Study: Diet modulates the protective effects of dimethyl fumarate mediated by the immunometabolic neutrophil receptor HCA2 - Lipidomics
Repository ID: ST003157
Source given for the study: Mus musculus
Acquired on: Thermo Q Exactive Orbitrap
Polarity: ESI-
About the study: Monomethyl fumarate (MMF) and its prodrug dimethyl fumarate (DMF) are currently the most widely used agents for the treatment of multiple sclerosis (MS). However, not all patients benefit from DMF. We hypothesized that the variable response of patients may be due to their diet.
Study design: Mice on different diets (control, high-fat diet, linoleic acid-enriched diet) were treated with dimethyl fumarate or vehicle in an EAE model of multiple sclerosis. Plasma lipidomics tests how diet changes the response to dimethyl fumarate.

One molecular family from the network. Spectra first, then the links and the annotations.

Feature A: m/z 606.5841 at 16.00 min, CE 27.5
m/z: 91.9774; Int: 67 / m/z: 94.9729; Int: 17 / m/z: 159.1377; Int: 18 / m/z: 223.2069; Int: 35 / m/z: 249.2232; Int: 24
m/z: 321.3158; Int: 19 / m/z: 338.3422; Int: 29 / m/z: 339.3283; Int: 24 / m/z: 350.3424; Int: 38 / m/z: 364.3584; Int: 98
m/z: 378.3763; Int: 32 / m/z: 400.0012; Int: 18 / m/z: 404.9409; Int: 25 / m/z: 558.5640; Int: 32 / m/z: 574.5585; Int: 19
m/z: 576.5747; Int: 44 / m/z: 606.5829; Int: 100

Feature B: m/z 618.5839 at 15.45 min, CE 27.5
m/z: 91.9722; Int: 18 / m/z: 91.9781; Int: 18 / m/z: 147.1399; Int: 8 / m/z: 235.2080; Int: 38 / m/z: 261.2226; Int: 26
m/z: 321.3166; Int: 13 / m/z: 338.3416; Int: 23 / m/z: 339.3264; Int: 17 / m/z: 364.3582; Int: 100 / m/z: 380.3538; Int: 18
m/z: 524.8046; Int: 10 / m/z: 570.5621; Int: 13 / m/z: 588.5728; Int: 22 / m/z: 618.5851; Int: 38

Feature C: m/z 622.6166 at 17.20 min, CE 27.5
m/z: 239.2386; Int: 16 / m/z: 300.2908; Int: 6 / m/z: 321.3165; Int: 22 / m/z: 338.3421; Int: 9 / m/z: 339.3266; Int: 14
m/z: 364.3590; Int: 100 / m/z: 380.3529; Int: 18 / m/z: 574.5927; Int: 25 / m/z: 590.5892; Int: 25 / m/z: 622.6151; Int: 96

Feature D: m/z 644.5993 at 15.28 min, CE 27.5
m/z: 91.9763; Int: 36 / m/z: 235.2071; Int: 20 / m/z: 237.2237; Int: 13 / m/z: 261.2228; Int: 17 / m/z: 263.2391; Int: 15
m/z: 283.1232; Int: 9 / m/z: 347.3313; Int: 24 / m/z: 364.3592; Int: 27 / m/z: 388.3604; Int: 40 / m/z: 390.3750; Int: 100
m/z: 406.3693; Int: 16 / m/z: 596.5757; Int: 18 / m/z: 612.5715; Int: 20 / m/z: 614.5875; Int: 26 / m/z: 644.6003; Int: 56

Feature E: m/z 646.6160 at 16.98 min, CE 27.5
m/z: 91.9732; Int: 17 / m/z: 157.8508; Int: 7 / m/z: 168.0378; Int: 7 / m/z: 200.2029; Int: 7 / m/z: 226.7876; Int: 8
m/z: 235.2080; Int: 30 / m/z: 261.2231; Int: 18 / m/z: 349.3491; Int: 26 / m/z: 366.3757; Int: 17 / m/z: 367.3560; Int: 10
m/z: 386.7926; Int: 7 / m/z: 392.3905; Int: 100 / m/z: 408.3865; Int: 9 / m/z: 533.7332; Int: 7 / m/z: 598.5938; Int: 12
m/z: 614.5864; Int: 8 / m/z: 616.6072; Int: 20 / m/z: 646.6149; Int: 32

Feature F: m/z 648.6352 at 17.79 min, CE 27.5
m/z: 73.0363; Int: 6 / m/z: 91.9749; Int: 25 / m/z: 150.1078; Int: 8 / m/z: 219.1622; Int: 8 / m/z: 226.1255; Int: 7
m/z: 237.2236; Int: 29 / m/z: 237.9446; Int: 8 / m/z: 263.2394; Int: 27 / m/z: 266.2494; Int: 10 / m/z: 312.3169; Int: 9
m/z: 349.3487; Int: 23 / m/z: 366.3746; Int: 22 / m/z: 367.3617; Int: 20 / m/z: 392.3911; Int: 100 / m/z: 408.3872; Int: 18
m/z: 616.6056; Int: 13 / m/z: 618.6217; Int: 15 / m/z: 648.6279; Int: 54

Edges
F - E: 2.0191 (+H2)
E - B: 28.0322 (+C2H4)
E - D: 2.0167 (+H2)
C - B: 4.0327 (+H4)
B - A: 11.9998 (+C)

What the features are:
F: Main product ions: 392.3911 C26H50NO-, 263.2394 C18H31O-, 237.2236 C16H29O-. C42H83NO3, [M-H]-: Cer 42:1;O2 or an isomer (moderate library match). Class: ceramide.
E: Ion formula C42H80NO3-; adduct and structure open.
B: Ion formula C40H76NO3-; adduct and structure open.
D: Assigned ions: 390.3750 C26H48NO-, 388.3604 C26H46NO-. Ion formula C42H78NO3-; adduct and structure open. (p = 1.00)
C: Ion formula C40H80NO3-; adduct and structure open.
A: Assigned ions: 576.5747 C38H74NO2-, 364.3584 C24H46NO-, 350.3424 C23H44NO-. Ion formula C39H76NO3-; adduct and structure open. Likely class: Sphingolipids. (p = 1.00)
